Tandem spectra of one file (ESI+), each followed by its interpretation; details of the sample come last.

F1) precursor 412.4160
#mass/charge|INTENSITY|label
69.0704|999|C5H9+
109.1014|795|C8H13+
395.3890|777|C26H51O2+ (loss of NH3)
95.0857|602|C7H11+
83.0858|594|C6H11+
123.1171|560|C9H15+
97.1013|553|C7H13+
111.1170|449|C8H15+
151.1485|412|C11H19+
137.1329|375|C10H17+
371.1645|375|
125.1324|250|C9H17+
57.0705|248|C4H9+
81.0702|228|C6H9+
55.0550|166|C4H7+
71.0862|161|C5H11+
191.1804|152|C14H23+
123.0427|132|
165.1643|126|C12H21+
135.1171|125|C10H15+
149.1331|110|C11H17+
233.2265|100|
Annotation: Ion C26H54NO2+, likely [M+NH4]+ of C26H50O2; structure open. (p = 0.94). It comes off at 12.6 min.

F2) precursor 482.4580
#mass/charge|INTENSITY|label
109.1014|999|C8H13+
123.1171|591|C9H15+
95.0856|571|C7H11+
447.4216|555|C30H55O2+ (loss of H2O + NH3)
97.1015|539|C7H13+
69.0703|519|C5H9+
151.1486|487|C11H19+
83.0859|362|C6H11+
111.1171|350|C8H15+
137.1326|268|C10H17+
81.0701|248|C6H9+
441.2988|215|
111.0809|211|C7H11O+
465.4304|187|C30H57O3+ (loss of NH3)
57.0704|182|C4H9+
121.1014|180|C9H13+
125.1328|173|C9H17+
163.1480|159|C12H19+
149.1328|154|C11H17+
191.1795|147|C14H23+
139.1122|130|C9H15O+
55.0548|122|C4H7+
Annotation: Ion formula C30H60NO3+; adduct and structure open. (p = 0.99). It comes off at 12.7 min.

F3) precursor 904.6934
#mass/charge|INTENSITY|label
89.0599|999|C4H9O2+
133.0861|443|C6H13O3+
57.0705|244|C4H9+
71.0859|216|C5H11+
85.1014|157|C6H13+
87.0443|145|C4H7O2+
73.0651|115|C4H9O+
177.1124|85|C8H17O4+
97.1014|76|C7H13+
117.0914|75|C6H13O2+
83.0857|52|C6H11+
69.0704|36|
131.0706|34|
175.0974|22|
Annotation: Ion C46H98NO15+, likely [M+NH4]+ of C46H94O15; structure open. Class: Organooxygen compounds. (p = 0.94). It comes off at 12.8 min.
Chance of each structure for C46H94O15 [M+NH4]+: CCCCCCCCCCCCCCCCCCOCCOCCOCCOCCOCCOCCOCCOCCOCCOCCOCCOCCOCCOCCO 0.49; other 0.51

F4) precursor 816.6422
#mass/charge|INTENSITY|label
89.0599|999|C4H9O2+
133.0861|460|C6H13O3+
71.0859|268|C5H11+
57.0704|234|C4H9+
85.1014|173|C6H13+
177.1127|107|C8H17O4+
87.0444|105|C4H7O2+
73.0651|100|C4H9O+
117.0909|77|C6H13O2+
97.1013|58|C7H13+
111.1169|44|C8H15+
83.0858|40|C6H11+
69.0703|39|
131.0707|23|
Annotation: Ion C42H90NO13+, likely [M+NH4]+ of C42H86O13; structure open. (p = 0.98). It comes off at 12.9 min.
Chance of each structure for C42H86O13 [M+NH4]+: CCCCCCCCCCCCCCCCCCOCCOCCOCCOCCOCCOCCOCCOCCOCCOCCOCCOCCO 0.49; other 0.51

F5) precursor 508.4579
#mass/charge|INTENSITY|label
89.0599|999|
133.0861|481|
57.0705|245|C4H9+
71.0859|230|C5H11+
239.1492|194|C10H23O6+
85.1013|169|C6H13+
491.4313|135|C28H59O6+ (loss of NH3)
177.1125|122|
97.1014|61|C7H13+
69.0704|53|C5H9+
83.0859|39|
151.0965|35|
111.1169|33|
87.0441|32|
73.0650|31|
99.1167|29|
95.0857|29|
113.0599|27|
461.3688|25|
292.2907|25|
291.3647|24|
Annotation: Ion C28H62NO6+, likely [M+NH4]+ of C28H58O6; structure open. Class: Organooxygen compounds. (p = 0.92). It comes off at 13.0 min.
Chance of each structure for C28H58O6 [M+NH4]+: 2-[2-[2-[2-(2-octadecoxyethoxy)ethoxy]ethoxy]ethoxy]ethanol, CCCCCCCCCCCCCCCCCCOCCOCCOCCOCCOCCO 0.49; other 0.51

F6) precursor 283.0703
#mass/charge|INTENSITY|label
283.0703|999|C12H15ClF3O2+ (precursor)
209.0787|77|C9H12F3O2+ (loss of C3H3Cl)
123.0806|53|C8H11O+
137.0576|37|C6H8F3+
111.0806|36|C7H11O+
89.0601|32|
147.0026|31|C3H6ClF2O2+
153.0532|31|C6H8F3O+
107.9353|28|
179.0700|27|
225.0731|27|
109.1015|27|C8H13+
95.0858|26|C7H11+
262.1851|24|
174.0934|24|
122.0761|23|
Annotation: Formula C12H14ClF3O2 ([M+H]+), rings plus double bonds: 4. No structure assigned. It comes off at 13.5 min.

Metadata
Source: Mus musculus
MS platform: Q Exactive
Preparation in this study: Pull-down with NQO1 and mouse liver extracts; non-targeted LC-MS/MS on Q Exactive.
Material: liver extract
Study: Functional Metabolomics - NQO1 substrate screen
